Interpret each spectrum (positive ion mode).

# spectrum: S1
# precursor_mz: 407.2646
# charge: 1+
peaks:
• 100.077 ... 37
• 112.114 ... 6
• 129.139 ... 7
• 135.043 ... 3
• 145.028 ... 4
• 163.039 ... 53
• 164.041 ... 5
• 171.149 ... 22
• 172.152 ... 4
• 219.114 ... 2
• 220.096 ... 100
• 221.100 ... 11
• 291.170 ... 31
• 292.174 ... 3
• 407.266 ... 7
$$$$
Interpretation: Ion C21H35N4O4+, likely [M+H]+ of C21H34N4O4; structure open. Confidence 0.98. It comes off at 3.6 min.
Annotated peaks: 100.077 C5H10NO+ | 112.114 C7H14N+ | 129.139 C7H17N2+ | 145.028 C9H5O2+ | 163.039 C9H7O3+ | 171.149 C9H19N2O+ | 220.096 C12H14NO3+ | 291.170 C16H23N2O3+ | 407.266 C21H35N4O4+ precursor

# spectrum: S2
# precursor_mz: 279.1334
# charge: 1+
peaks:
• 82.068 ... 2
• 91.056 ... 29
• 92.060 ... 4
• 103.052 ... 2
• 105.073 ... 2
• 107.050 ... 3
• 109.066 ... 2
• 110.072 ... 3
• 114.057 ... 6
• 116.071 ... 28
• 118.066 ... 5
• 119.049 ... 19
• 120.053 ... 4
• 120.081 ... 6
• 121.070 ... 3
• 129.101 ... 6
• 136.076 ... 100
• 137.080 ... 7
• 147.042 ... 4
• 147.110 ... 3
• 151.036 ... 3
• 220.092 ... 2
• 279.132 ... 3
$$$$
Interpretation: Level 3: C14H18N2O4 | [M+H]+ | tyrosyl-proline or isomer | NC(Cc1ccc(O)cc1)C(=O)N1CCCC1C(=O)O. It comes off at 3.7 min.
Annotated peaks: 91.056 C7H7+ | 114.057 C5H8NO2+ | 116.071 C5H10NO2+ | 118.066 C8H8N+ | 119.049 C8H7O+ | 136.076 C8H10NO+ | 147.042 C4H7N2O4+ | 279.132 C14H19N2O4+ precursor

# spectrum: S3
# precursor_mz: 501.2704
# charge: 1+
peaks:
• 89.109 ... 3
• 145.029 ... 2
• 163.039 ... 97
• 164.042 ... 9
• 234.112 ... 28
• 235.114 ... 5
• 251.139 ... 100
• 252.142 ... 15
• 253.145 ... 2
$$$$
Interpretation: Composition C26H37N4O6+; not identified further. Class: Cinnamic acids and derivatives. Confidence 1.00. It comes off at 3.7 min.
Annotated peaks: 163.039 C9H7O3+ | 234.112 C13H16NO3+ | 251.139 C13H19N2O3+

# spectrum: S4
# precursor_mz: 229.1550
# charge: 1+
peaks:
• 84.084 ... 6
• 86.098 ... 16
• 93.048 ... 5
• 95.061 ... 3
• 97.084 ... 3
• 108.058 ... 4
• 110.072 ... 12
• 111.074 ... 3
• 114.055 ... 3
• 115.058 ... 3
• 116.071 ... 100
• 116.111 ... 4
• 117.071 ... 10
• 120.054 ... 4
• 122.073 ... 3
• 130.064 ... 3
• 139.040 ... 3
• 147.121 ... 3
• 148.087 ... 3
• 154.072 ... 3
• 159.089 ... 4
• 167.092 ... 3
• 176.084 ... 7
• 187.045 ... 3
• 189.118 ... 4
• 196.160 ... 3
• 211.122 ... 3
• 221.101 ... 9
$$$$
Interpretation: Ion C11H21N2O3+, likely [M+H]+ of C11H20N2O3; structure open. Confidence 0.93. It comes off at 3.9 min.
Annotated peaks: 86.098 C5H12N+ | 116.071 C5H10NO2+ | 117.071 C9H9+

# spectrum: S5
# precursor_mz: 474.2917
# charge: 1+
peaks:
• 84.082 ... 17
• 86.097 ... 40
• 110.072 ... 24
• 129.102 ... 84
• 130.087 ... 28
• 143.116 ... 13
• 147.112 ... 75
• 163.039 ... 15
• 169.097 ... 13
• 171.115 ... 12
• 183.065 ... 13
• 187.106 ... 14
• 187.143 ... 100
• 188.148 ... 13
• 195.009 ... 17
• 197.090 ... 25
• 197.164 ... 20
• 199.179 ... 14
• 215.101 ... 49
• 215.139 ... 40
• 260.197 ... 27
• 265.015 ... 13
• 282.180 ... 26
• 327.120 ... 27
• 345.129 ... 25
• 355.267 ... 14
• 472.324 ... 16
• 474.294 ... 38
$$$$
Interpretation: Ion C21H40N5O7+, likely [M+H]+ of C21H39N5O7; structure open. Confidence 0.91. It comes off at 4.0 min.
Structure candidates for C21H39N5O7 [M+H]+, most likely first: CC(=O)NC(C)C(=O)NC(C(=O)NC(CC(C)C)C(=O)NC(CCCCN)C(=O)O)C(C)O (in silico), p=0.13 | not listed, p=0.87
Annotated peaks: 84.082 C5H10N+ | 86.097 C5H12N+ | 110.072 C5H8N3+ | 130.087 C6H12NO2+ | 147.112 C6H15N2O2+ | 163.039 C9H7O3+ | 169.097 C8H13N2O2+ | 171.115 C13H15+ | 197.164 C11H21N2O+ | 215.101 C9H15N2O4+ | 215.139 C10H19N2O3+ | 260.197 C12H26N3O3+ | 355.267 C18H35N4O3+ | 474.294 C21H40N5O7+ precursor

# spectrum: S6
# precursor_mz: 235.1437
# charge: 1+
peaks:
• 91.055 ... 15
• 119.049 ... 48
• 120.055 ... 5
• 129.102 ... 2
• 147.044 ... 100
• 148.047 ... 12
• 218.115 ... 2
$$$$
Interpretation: Formula C13H18N2O2, ion [M+H]+. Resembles Coumaroyl putrescin (NCCCCNC(=O)C=Cc1ccc(O)cc1) but not peak for peak; possibly an isomer. Belongs to Phenylpropanoids and polyketides > Cinnamic acids and derivatives. It comes off at 4.0 min.
Annotated peaks: 91.055 C7H7+ | 119.049 C8H7O+ | 147.044 C9H7O2+

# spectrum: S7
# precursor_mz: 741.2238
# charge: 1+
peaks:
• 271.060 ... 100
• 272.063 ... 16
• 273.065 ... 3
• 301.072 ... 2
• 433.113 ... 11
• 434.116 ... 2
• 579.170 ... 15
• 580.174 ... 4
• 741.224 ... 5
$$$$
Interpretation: Composition C33H41O19+; not identified further. Class: Flavonoids. Confidence 1.00. It comes off at 4.0 min.
Structure candidates, most likely first: Pelargonidin 3-robinobioside-5-glucoside, CC1OC(OCC2OC(Oc3cc4c(OC5OC(CO)C(O)C(O)C5O)cc(O)cc4[o+]c3-c3ccc(O)cc3)C(O)C(O)C2O)C(O)C(O)C1O as [M]+, p=0.15 | CC1OC(OC2C(Oc3cc(O)c4c(=O)cc(-c5ccc(OC6OC(CO)C(O)C(O)C6O)cc5)oc4c3)OC(CO)C(O)C2O)C(O)C(O)C1O as [M+H]+, p=0.06 | CC1OC(OCC2OC(Oc3cc4c(O)cc(OC5OC(CO)C(O)C(O)C5O)cc4[o+]c3-c3ccc(O)cc3)C(O)C(O)C2O)C(O)C(O)C1O as [M]+, p=0.03 | not listed, p=0.76
Annotated peaks: 271.060 C15H11O5+ | 433.113 C21H21O10+ | 579.170 C27H31O14+ | 741.224 C33H41O19+ precursor

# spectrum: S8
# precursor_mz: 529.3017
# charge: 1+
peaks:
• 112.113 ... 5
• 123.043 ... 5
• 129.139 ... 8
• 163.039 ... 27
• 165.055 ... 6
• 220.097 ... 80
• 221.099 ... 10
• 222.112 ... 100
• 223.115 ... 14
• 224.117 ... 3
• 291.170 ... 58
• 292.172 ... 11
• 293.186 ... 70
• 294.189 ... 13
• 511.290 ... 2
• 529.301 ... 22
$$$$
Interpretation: Ion C28H41N4O6+, likely [M+H]+ of C28H40N4O6; structure open. Confidence 1.00. It comes off at 4.1 min.
Annotated peaks: 112.113 C7H14N+ | 123.043 C7H7O2+ | 129.139 C7H17N2+ | 163.039 C9H7O3+ | 165.055 C9H9O3+ | 220.097 C12H14NO3+ | 222.112 C12H16NO3+ | 291.170 C16H23N2O3+ | 293.186 C16H25N2O3+ | 529.301 C28H41N4O6+ precursor

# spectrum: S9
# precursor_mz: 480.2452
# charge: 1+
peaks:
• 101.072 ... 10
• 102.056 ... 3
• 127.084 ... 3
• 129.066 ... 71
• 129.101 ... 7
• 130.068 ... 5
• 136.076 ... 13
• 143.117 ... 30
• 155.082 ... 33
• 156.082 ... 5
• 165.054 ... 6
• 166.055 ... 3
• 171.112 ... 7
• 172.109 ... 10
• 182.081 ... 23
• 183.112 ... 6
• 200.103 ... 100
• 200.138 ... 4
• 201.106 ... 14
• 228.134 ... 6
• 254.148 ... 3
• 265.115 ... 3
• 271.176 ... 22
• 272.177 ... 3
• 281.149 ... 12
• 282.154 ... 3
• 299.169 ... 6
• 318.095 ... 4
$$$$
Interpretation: Ion C22H34N5O7+, likely [M+H]+ of C22H33N5O7; structure open. Class: Polypeptides. Confidence 0.97. It comes off at 4.1 min.
Structure candidates for C22H33N5O7 [M+H]+, most likely first: CC(N)C(=O)NCC(=O)NC(C)C(=O)NC(C(=O)NC(Cc1ccc(O)cc1)C(=O)O)C(C)C (in silico), p=0.13 | CC(NC(=O)C(N)CCC(N)=O)C(=O)NC(C(=O)NC(Cc1ccc(O)cc1)C(=O)O)C(C)C (in silico), p=0.04 | not listed, p=0.83
Annotated peaks: 101.072 C4H9N2O+ | 129.066 C5H9N2O2+ | 136.076 C8H10NO+ | 143.117 C7H15N2O+ | 155.082 C7H11N2O2+ | 156.082 C11H10N+ | 165.054 C9H9O3+ | 171.112 C8H15N2O2+ | 172.109 C7H14N3O2+ | 182.081 C9H12NO3+ | 183.112 C9H15N2O2+ | 200.103 C8H14N3O3+ | 228.134 C10H18N3O3+ | 271.176 C12H23N4O3+ | 281.149 C14H21N2O4+

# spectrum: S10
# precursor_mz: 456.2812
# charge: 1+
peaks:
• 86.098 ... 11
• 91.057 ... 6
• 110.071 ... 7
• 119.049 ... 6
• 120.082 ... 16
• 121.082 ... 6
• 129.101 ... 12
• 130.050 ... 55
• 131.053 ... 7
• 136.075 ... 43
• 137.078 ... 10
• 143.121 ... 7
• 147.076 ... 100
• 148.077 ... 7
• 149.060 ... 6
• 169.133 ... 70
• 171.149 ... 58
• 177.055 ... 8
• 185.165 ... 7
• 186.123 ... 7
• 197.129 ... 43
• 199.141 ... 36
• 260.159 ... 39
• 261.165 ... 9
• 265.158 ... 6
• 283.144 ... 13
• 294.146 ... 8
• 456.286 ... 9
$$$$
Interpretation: Ion C21H38N5O6+, likely [M+H]+ of C21H37N5O6; structure open. Confidence 0.96. It comes off at 4.1 min.
Structure candidates for C21H37N5O6 [M+H]+, most likely first: CC(C)CC(NC(=O)C(NC(=O)C1CCCN1)C(C)C)C(=O)NC(CCC(N)=O)C(=O)O (in silico), p=0.06 | CCC(C)C(NC(=O)C(NC(=O)C1CCCN1)C(C)C)C(=O)NC(CCC(N)=O)C(=O)O (in silico), p=0.04 | not listed, p=0.90
Annotated peaks: 86.098 C5H12N+ | 110.071 C5H8N3+ | 119.049 C8H7O+ | 120.082 C8H10N+ | 130.050 C5H8NO3+ | 147.076 C5H11N2O3+ | 149.060 C9H9O2+ | 169.133 C9H17N2O+ | 171.149 C9H19N2O+ | 177.055 C10H9O3+ | 185.165 C10H21N2O+ | 186.123 C8H16N3O2+ | 197.129 C10H17N2O2+ | 260.159 C11H22N3O4+ | 456.286 C21H38N5O6+ precursor

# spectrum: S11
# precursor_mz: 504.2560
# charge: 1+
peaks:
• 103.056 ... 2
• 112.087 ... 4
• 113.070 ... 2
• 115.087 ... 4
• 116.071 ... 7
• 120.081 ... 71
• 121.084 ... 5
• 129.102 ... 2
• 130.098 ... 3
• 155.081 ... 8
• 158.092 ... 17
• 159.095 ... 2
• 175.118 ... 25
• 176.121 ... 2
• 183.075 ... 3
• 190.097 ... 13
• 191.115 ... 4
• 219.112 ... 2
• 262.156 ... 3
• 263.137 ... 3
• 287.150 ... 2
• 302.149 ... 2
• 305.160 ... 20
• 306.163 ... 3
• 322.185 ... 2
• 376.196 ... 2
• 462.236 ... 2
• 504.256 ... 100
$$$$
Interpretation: Ion C23H34N7O6+, likely [M+H]+ of C23H33N7O6; structure open. Confidence 0.94. It comes off at 4.2 min.
Structure candidates for C23H33N7O6 [M+H]+, most likely first: CC(NC(=O)C1CCC(=O)N1)C(=O)NC(Cc1ccccc1)C(=O)NC(CCCNC(=N)N)C(=O)O (in silico), p=0.22 | not listed, p=0.78
Annotated peaks: 112.087 C5H10N3+ | 115.087 C5H11N2O+ | 116.071 C5H10NO2+ | 120.081 C8H10N+ | 155.081 C7H11N2O2+ | 158.092 C6H12N3O2+ | 175.118 C6H15N4O2+ | 190.097 C10H12N3O+ | 504.256 C23H34N7O6+ precursor

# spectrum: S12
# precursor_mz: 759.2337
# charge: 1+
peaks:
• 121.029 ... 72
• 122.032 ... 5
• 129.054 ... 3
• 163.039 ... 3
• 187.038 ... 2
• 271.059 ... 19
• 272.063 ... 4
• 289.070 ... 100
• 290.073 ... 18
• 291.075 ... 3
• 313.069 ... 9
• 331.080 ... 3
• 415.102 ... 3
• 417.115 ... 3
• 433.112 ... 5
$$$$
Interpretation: Ion C33H43O20+, likely [M+H]+ of C33H42O20; structure open. Class: Flavonoids. Confidence 0.99. It comes off at 4.2 min.
Annotated peaks: 121.029 C7H5O2+ | 271.059 C15H11O5+ | 289.070 C15H13O6+ | 313.069 C17H13O6+ | 433.112 C21H21O10+

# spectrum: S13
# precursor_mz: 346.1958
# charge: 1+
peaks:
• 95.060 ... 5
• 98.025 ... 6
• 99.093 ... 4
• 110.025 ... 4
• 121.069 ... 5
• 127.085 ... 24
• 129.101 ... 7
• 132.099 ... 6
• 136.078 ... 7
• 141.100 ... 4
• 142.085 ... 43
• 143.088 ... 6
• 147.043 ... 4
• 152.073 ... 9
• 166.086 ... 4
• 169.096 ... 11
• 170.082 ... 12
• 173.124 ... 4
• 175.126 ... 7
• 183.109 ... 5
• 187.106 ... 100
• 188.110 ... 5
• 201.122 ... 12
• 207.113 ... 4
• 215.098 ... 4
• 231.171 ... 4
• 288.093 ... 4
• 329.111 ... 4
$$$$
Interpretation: Ion C15H28N3O6+, likely [M+H]+ of C15H27N3O6; structure open. Confidence 0.92. It comes off at 4.3 min.
Annotated peaks: 95.060 C5H7N2+ | 98.025 C4H4NO2+ | 127.085 C6H11N2O+ | 142.085 C7H12NO2+ | 166.086 C9H12NO2+ | 169.096 C8H13N2O2+ | 170.082 C8H12NO3+ | 187.106 C8H15N2O3+ | 201.122 C9H17N2O3+

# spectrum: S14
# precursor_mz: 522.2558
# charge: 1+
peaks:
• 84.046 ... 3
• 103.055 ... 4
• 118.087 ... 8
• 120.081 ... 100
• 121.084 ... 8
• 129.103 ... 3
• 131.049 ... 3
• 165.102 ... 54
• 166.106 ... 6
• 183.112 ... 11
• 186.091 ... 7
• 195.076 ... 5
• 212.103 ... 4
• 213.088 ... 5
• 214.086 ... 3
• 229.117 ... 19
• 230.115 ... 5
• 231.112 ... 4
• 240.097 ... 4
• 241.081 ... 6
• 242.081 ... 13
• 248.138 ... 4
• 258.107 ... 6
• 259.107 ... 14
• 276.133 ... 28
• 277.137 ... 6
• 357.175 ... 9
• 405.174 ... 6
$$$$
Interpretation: Ion C24H36N5O8+, likely [M+H]+ of C24H35N5O8; structure open. Confidence 1.00. It comes off at 4.4 min.
Structure candidates for C24H35N5O8 [M+H]+, most likely first: CC(C)C(NC(=O)C(CCC(=O)O)NC(=O)C(CCC(N)=O)NC(=O)C(N)Cc1ccccc1)C(=O)O (in silico), p=0.21 | not listed, p=0.79
Annotated peaks: 118.087 C5H12NO2+ | 120.081 C8H10N+ | 165.102 C9H13N2O+ | 183.112 C9H15N2O2+ | 186.091 C12H12NO+ | 195.076 C9H11N2O3+ | 213.088 C9H13N2O4+ | 229.117 C10H17N2O4+ | 241.081 C10H13N2O5+ | 242.081 C14H12NO3+ | 259.107 C14H15N2O3+ | 357.175 C15H25N4O6+ | 405.174 C19H25N4O6+

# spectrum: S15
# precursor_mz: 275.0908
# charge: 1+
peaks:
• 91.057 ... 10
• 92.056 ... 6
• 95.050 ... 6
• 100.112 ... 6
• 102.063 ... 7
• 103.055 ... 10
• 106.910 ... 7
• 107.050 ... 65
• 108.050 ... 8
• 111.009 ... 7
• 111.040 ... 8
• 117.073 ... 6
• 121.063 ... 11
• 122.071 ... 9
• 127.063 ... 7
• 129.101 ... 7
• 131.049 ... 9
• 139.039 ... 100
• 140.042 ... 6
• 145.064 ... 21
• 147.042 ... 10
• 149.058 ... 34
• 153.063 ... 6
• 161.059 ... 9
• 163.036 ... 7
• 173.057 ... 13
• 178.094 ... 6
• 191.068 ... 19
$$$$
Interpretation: C15H14O5, [M+H]+: Afzelechin or an isomer (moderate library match). Oc1ccc(C2Oc3cc(O)cc(O)c3CC2O)cc1. Belongs to Phenylpropanoids and polyketides / Flavonoids. It comes off at 4.5 min.
Annotated peaks: 95.050 C6H7O+ | 103.055 C8H7+ | 107.050 C7H7O+ | 111.009 C5H3O3+ | 131.049 C9H7O+ | 139.039 C7H7O3+ | 145.064 C10H9O+ | 149.058 C9H9O2+ | 161.059 C10H9O2+ | 191.068 C11H11O3+

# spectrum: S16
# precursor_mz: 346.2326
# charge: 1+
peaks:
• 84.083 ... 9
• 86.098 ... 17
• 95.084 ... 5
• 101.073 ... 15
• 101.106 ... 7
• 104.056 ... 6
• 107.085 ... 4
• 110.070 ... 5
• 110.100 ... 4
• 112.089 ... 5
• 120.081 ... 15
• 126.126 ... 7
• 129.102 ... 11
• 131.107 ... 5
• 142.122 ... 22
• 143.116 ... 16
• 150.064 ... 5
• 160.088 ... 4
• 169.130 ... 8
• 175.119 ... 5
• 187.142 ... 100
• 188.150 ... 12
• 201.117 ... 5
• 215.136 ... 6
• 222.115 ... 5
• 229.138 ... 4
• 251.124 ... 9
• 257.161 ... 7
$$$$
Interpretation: Ion C16H32N3O5+, likely [M+H]+ of C16H31N3O5; structure open. Class: Polypeptides. Confidence 0.92. It comes off at 4.6 min.
Structure candidates for C16H31N3O5 [M+H]+, most likely first: Thr-Ile-Leu, CCC(C)C(NC(=O)C(N)C(C)O)C(=O)NC(CC(C)C)C(=O)O, p=0.10 | Thr-Ile-Ile, CCC(C)C(NC(=O)C(NC(=O)C(N)C(C)O)C(C)CC)C(=O)O, p=0.08 | Thr-Leu-Ile, CCC(C)C(NC(=O)C(CC(C)C)NC(=O)C(N)C(C)O)C(=O)O, p=0.05 | Thr-Leu-Leu, CC(C)CC(NC(=O)C(CC(C)C)NC(=O)C(N)C(C)O)C(=O)O, p=0.04 | not listed, p=0.73
Annotated peaks: 86.098 C5H12N+ | 101.073 C4H9N2O+ | 101.106 C5H13N2+ | 107.085 C8H11+ | 110.070 C5H8N3+ | 120.081 C8H10N+ | 126.126 C8H16N+ | 131.107 C7H15O2+ | 142.122 C8H16NO+ | 187.142 C9H19N2O2+

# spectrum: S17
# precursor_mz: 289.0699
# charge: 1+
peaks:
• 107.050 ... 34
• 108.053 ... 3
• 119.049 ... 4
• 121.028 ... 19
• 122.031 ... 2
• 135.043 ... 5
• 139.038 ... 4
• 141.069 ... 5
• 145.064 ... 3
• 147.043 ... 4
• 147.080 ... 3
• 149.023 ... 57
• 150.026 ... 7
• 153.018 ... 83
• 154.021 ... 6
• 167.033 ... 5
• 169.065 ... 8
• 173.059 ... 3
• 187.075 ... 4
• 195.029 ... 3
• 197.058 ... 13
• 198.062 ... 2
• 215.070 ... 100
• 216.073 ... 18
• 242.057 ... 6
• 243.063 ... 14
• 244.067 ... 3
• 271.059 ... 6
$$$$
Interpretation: Composition C15H13O6+; not identified further. Confidence 1.00. It comes off at 4.7 min.
Annotated peaks: 107.050 C7H7O+ | 121.028 C7H5O2+ | 135.043 C8H7O2+ | 139.038 C7H7O3+ | 141.069 C11H9+ | 149.023 C8H5O3+ | 153.018 C7H5O4+ | 167.033 C8H7O4+ | 169.065 C12H9O+ | 187.075 C12H11O2+ | 197.058 C13H9O2+ | 215.070 C13H11O3+ | 243.063 C14H11O4+ | 271.059 C15H11O5+

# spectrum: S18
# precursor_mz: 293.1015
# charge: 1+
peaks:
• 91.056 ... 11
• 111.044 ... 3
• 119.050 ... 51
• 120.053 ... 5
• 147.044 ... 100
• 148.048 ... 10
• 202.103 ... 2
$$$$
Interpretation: Composition C15H17O6+; not identified further. Class: Cinnamic acids and derivatives. Confidence 0.99. It comes off at 4.7 min.
Annotated peaks: 119.050 C8H7O+ | 147.044 C9H7O2+

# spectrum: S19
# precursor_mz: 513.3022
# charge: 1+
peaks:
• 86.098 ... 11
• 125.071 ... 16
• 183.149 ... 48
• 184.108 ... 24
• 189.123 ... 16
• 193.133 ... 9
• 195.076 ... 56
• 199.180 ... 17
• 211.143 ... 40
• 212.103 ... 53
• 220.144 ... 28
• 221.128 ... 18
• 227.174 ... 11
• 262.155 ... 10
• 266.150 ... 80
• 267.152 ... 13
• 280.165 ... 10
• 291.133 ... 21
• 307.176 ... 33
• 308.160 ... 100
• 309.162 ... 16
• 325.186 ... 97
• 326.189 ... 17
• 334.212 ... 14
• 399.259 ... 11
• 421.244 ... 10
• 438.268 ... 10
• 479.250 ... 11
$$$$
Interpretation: Ion C23H41N6O7+, likely [M+H]+ of C23H40N6O7; structure open. Confidence 0.98. It comes off at 4.7 min.
Annotated peaks: 86.098 C5H12N+ | 125.071 C6H9N2O+ | 183.149 C10H19N2O+ | 184.108 C8H14N3O2+ | 189.123 C8H17N2O3+ | 193.133 C11H17N2O+ | 195.076 C9H11N2O3+ | 199.180 C11H23N2O+ | 211.143 C11H19N2O2+ | 212.103 C9H14N3O3+ | 220.144 C12H18N3O+ | 221.128 C12H17N2O2+ | 227.174 C12H23N2O2+ | 262.155 C14H20N3O2+ | 266.150 C13H20N3O3+ | 280.165 C14H22N3O3+ | 291.133 C15H19N2O4+ | 308.160 C15H22N3O4+ | 438.268 C21H36N5O5+

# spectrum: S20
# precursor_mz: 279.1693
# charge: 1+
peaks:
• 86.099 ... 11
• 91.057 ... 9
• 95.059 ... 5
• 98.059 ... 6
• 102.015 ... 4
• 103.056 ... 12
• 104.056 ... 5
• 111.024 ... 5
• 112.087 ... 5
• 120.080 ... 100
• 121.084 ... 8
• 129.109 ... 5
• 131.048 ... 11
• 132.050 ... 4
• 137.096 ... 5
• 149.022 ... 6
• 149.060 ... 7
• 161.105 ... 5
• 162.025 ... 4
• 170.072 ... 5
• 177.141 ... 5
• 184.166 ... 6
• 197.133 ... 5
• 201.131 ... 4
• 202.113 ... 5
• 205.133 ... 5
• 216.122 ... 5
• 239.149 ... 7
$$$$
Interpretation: Ion C15H23N2O3+, likely [M+H]+ of C15H22N2O3; structure open. Class: Carboxylic acids and derivatives. Confidence 0.98. It comes off at 4.8 min.
Annotated peaks: 98.059 C5H8NO+ | 120.080 C8H10N+ | 131.048 C9H7O+ | 137.096 C9H13O+ | 149.022 C8H5O3+ | 149.060 C9H9O2+ | 205.133 C12H17N2O+

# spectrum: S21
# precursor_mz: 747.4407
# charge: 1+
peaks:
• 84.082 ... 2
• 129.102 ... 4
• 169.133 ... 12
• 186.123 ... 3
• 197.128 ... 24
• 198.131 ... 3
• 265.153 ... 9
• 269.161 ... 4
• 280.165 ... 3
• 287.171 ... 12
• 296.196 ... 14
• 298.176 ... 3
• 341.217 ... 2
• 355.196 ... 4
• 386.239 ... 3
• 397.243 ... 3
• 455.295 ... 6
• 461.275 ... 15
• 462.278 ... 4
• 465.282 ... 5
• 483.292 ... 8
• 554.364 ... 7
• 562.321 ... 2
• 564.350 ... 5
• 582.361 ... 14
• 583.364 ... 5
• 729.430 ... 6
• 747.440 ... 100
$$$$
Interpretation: Ion C36H59N8O9+, likely [M+H]+ of C36H58N8O9; structure open. Class: Carboxylic acids and derivatives. Confidence 0.96. It comes off at 4.8 min.
Annotated peaks: 84.082 C5H10N+ | 169.133 C9H17N2O+ | 186.123 C8H16N3O2+ | 197.128 C10H17N2O2+ | 280.165 C14H22N3O3+ | 296.196 C15H26N3O3+ | 729.430 C36H57N8O8+ | 747.440 C36H59N8O9+ precursor

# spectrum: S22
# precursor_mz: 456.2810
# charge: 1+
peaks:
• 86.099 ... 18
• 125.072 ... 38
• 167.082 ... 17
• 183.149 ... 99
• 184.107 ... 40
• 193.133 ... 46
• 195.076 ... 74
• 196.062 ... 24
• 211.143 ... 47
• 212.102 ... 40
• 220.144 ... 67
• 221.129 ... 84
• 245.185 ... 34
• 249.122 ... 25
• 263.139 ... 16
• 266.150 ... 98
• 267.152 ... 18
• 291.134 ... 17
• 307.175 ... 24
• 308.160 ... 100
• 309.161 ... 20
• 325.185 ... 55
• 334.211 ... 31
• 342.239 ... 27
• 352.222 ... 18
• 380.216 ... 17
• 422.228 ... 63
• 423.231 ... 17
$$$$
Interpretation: Ion C21H38N5O6+, likely [M+H]+ of C21H37N5O6; structure open. Confidence 0.99. It comes off at 4.9 min.
Structure candidates for C21H37N5O6 [M+H]+, most likely first: CC(C)CC(NC(=O)C(CC(C)C)NC(=O)C1CCCN1C(=O)C(N)CC(N)=O)C(=O)O (in silico), p=0.06 | CCC(C)C(NC(=O)C(CC(C)C)NC(=O)C1CCCN1C(=O)C(N)CC(N)=O)C(=O)O (in silico), p=0.04 | CCC(C)C(NC(=O)C1CCCN1C(=O)C(N)CC(N)=O)C(=O)NC(CC(C)C)C(=O)O (in silico), p=0.03 | not listed, p=0.87
Annotated peaks: 125.072 C6H9N2O+ | 167.082 C8H11N2O2+ | 183.149 C10H19N2O+ | 184.107 C8H14N3O2+ | 193.133 C11H17N2O+ | 195.076 C9H11N2O3+ | 211.143 C11H19N2O2+ | 212.102 C9H14N3O3+ | 220.144 C12H18N3O+ | 221.129 C12H17N2O2+ | 245.185 C12H25N2O3+ | 263.139 C14H19N2O3+ | 266.150 C13H20N3O3+ | 307.175 C15H23N4O3+ | 325.185 C15H25N4O4+ | 342.239 C17H32N3O4+ | 380.216 C19H30N3O5+

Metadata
Source: Solanum tuberosum
Mass spectrometer: maXis Impact
Treatment: Baked
Material: potato tuber
Method: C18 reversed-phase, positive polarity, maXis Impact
Strain: Mountain Rose
Flesh color: Red
Data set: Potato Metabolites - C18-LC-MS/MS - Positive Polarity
Keywords: Potato metabolites
